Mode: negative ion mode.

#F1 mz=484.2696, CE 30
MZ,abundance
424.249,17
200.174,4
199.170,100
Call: Lipid: LPC 12:0 (C20H42NO7P, [M+HCOO]-). tR 5.2 min.
Assigned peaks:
- 424.249 = C19H39NO7P- (loss of C2H4O2)
- 199.170 = C12H23O2-

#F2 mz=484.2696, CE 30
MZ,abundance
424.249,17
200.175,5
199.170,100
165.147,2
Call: LPC 12:0, C20H42NO7P, [M+HCOO]-; lysophosphatidylcholine by its class-specific fragments. tR 5.4 min.
Assigned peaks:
- 424.249 = C19H39NO7P- (loss of C2H4O2)
- 199.170 = C12H23O2-

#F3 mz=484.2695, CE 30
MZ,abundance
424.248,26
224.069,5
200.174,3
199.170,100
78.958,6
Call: LPC 12:0, C20H42NO7P, [M+HCOO]-; lysophosphatidylcholine by its class-specific fragments. tR 5.6 min.
Assigned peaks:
- 424.248 = C19H39NO7P- (loss of C2H4O2)
- 199.170 = C12H23O2-

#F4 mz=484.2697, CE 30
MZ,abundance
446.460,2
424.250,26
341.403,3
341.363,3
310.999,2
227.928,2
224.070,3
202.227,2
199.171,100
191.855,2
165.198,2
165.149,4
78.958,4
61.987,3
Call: [M+HCOO]- of LPC 12:0, C20H42NO7P (rule-based lipid annotation). tR 5.7 min.
Assigned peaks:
- 424.250 = C19H39NO7P- (loss of C2H4O2)
- 199.171 = C12H23O2-

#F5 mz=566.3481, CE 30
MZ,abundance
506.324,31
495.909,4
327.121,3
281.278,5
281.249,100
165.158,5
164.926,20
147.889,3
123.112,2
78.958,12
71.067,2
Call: Fragments are those of a lysophosphatidylcholine. Mass fits LPC 18:1, C26H52NO7P, as [M+HCOO]-. tR 8.1 min.
Assigned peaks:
- 281.249 = C18H33O2-

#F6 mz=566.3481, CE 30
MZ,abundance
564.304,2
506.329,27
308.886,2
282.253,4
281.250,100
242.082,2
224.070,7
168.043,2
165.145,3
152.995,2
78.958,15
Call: Fragments are those of a lysophosphatidylcholine. Mass fits LPC 18:1, C26H52NO7P, as [M+HCOO]-. tR 8.2 min.
Assigned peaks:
- 506.329 = C25H49NO7P- (loss of C2H4O2)
- 281.250 = C18H33O2-
- 224.070 = C7H15NO5P-

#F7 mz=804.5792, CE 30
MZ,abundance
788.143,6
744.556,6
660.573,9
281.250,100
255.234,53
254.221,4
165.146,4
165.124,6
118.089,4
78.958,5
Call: Head-group and chain ions give phosphatidylcholine: PC 16:0_18:1, C42H82NO8P, [M+HCOO]-. tR 8.4 min.
Assigned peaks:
- 744.556 = C41H79NO8P- (loss of C2H4O2)
- 660.573 = C38H79NO5P-
- 281.250 = C18H33O2-
- 255.234 = C16H31O2-

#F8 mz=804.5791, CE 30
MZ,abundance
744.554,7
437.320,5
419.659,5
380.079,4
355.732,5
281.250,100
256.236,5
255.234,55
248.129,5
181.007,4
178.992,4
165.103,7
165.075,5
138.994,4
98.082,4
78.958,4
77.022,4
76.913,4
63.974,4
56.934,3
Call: [M+HCOO]- of PC 16:0_18:1, C42H82NO8P (rule-based lipid annotation). tR 9.1 min.
Assigned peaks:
- 437.320 = C26H46O3P-
- 281.250 = C18H33O2-
- 255.234 = C16H31O2-
- 248.129 = C14H18NO3-

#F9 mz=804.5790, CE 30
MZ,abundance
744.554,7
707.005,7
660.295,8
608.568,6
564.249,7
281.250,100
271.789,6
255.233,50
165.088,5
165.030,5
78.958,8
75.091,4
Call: Lipid: PC 16:0_18:1 (C42H82NO8P, [M+HCOO]-). tR 9.5 min.
Assigned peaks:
- 744.554 = C41H79NO8P- (loss of C2H4O2)
- 281.250 = C18H33O2-
- 255.233 = C16H31O2-

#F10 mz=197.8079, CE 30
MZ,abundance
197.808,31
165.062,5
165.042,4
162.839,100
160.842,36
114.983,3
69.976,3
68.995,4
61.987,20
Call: No annotation. tR 9.8 min.

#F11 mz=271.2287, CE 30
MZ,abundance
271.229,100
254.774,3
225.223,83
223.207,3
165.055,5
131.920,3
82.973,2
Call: Ion formula C16H31O3-; adduct and structure open. tR 10.0 min.
Assigned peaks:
- 271.229 = C16H31O3- (precursor)
- 225.223 = C15H29O- (loss of CH2O2)

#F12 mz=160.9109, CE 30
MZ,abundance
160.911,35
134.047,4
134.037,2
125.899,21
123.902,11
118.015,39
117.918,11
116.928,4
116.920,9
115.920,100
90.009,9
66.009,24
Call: Not annotated. tR 12.4 min.

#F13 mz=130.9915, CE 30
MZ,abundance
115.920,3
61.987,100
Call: No annotation. tR 13.8 min.

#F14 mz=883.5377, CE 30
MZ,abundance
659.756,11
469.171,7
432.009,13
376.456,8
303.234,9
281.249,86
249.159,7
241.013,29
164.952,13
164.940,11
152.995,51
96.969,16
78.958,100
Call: phosphatidylinositol; PI 18:1_20:4; C47H81O13P; [M-H]-. tR 14.3 min.
Assigned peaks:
- 303.234 = C20H31O2-
- 281.249 = C18H33O2-
- 241.013 = C6H10O8P-
- 152.995 = C3H6O5P-

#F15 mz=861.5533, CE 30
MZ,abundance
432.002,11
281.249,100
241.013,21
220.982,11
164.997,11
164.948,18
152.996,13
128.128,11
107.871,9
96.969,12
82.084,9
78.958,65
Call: Head-group and chain ions give phosphatidylinositol: PI 18:1_18:1, C45H83O13P, [M-H]-. tR 14.3 min.
Assigned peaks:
- 281.249 = C18H33O2-
- 241.013 = C6H10O8P-
- 164.997 = C4H6O5P-
- 152.996 = C3H6O5P-

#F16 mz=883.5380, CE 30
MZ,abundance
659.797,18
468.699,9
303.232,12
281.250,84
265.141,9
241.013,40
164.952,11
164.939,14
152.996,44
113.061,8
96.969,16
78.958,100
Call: Lipid: PI 18:1_20:4 (C47H81O13P, [M-H]-). tR 14.4 min.
Assigned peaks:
- 281.250 = C18H33O2-
- 241.013 = C6H10O8P-
- 152.996 = C3H6O5P-
- 113.061 = C6H9O2-

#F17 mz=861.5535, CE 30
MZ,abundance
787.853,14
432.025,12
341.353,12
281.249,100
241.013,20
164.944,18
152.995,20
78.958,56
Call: [M-H]- of PI 18:1_18:1, C45H83O13P (rule-based lipid annotation). Chain lengths come from the fragments; sn-positions and double-bond positions are open. tR 14.6 min.
Assigned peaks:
- 281.249 = C18H33O2-
- 241.013 = C6H10O8P-
- 152.995 = C3H6O5P-

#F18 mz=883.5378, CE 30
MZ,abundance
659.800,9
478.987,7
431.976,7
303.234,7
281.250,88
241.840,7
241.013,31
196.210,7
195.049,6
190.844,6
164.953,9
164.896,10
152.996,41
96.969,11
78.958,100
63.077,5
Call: phosphatidylinositol; PI 18:1_20:4; C47H81O13P; [M-H]-. tR 14.7 min.
Assigned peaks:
- 303.234 = C20H31O2-
- 281.250 = C18H33O2-
- 241.013 = C6H10O8P-
- 152.996 = C3H6O5P-

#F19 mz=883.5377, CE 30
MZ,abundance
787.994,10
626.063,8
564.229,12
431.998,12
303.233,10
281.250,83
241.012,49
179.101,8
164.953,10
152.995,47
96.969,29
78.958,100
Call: Level 3: PI 18:1_20:4 | C47H81O13P | [M-H]-. tR 14.8 min.
Assigned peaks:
- 303.233 = C20H31O2-
- 281.250 = C18H33O2-
- 241.012 = C6H10O8P-
- 152.995 = C3H6O5P-

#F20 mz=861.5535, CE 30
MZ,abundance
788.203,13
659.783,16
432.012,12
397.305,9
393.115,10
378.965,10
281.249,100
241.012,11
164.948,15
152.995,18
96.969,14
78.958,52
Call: [M-H]- of PI 18:1_18:1, C45H83O13P (rule-based lipid annotation). Double-bond positions are not determined. tR 14.9 min.
Assigned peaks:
- 281.249 = C18H33O2-
- 241.012 = C6H10O8P-

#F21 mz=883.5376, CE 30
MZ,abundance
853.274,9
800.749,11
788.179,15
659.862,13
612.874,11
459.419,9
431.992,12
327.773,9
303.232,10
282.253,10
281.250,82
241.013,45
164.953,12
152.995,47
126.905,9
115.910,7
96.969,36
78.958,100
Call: phosphatidylinositol; PI 18:1_20:4; C47H81O13P; [M-H]-. Double-bond positions are not determined. tR 14.9 min.
Assigned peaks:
- 281.250 = C18H33O2-
- 241.013 = C6H10O8P-
- 152.995 = C3H6O5P-

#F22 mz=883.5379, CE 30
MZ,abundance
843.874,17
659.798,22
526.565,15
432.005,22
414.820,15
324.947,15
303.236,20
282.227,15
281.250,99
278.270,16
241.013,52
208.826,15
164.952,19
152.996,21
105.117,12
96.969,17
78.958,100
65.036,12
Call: phosphatidylinositol; PI 18:1_20:4; C47H81O13P; [M-H]-. tR 15.1 min.
Assigned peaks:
- 281.250 = C18H33O2-
- 241.013 = C6H10O8P-
- 152.996 = C3H6O5P-
- 96.969 = H2O4P-

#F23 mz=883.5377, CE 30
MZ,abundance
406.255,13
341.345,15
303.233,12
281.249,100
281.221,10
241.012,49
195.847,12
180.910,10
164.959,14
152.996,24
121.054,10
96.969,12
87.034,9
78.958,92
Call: Lipid: PI 18:1_20:4 (C47H81O13P, [M-H]-). tR 15.2 min.
Assigned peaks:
- 406.255 = C27H34O3-•
- 341.345 = C22H45O2-
- 303.233 = C20H31O2-
- 281.249 = C18H33O2-
- 241.012 = C6H10O8P-
- 164.959 = C3H2O6P-
- 152.996 = C3H6O5P-

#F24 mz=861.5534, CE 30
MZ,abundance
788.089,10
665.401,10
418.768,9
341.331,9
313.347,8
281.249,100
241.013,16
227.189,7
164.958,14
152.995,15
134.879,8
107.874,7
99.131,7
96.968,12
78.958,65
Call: Fragments are those of a phosphatidylinositol. Mass fits PI 18:1_18:1, C45H83O13P, as [M-H]-. tR 15.2 min.
Assigned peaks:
- 281.249 = C18H33O2-
- 241.013 = C6H10O8P-

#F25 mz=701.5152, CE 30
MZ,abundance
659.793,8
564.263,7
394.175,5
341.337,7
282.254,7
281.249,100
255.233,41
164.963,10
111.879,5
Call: Likely formula C39H75O8P ([M-H]-, ion C39H74O8P-). tR 15.4 min.
Assigned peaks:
- 281.249 = C18H33O2-
- 255.233 = C16H31O2-
Candidates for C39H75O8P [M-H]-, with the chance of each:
- 0.19 CCCCCC=CCCCCCCCCCCC(=O)OC(COC(=O)CCCCCCCCCCCCCCC)COP(=O)(O)OCC
- 0.15 CCCCCCCCC=CCCCCCCCC(=O)OCC(COP(=O)(O)OCC)OC(=O)CCCCCCCCCCCCCCC
- 0.66 not listed

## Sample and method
Organism or sample type: Homo sapiens
Acquired on: Thermo Q Exactive Orbitrap
Strain: T24 bladder cancer cell line
Time: 24 h
Material: cultured cells
Method: negative mode, reversed phase
Sample: sample source: T24 cells; treatment: Hypoxia plus glucose restriction
Project: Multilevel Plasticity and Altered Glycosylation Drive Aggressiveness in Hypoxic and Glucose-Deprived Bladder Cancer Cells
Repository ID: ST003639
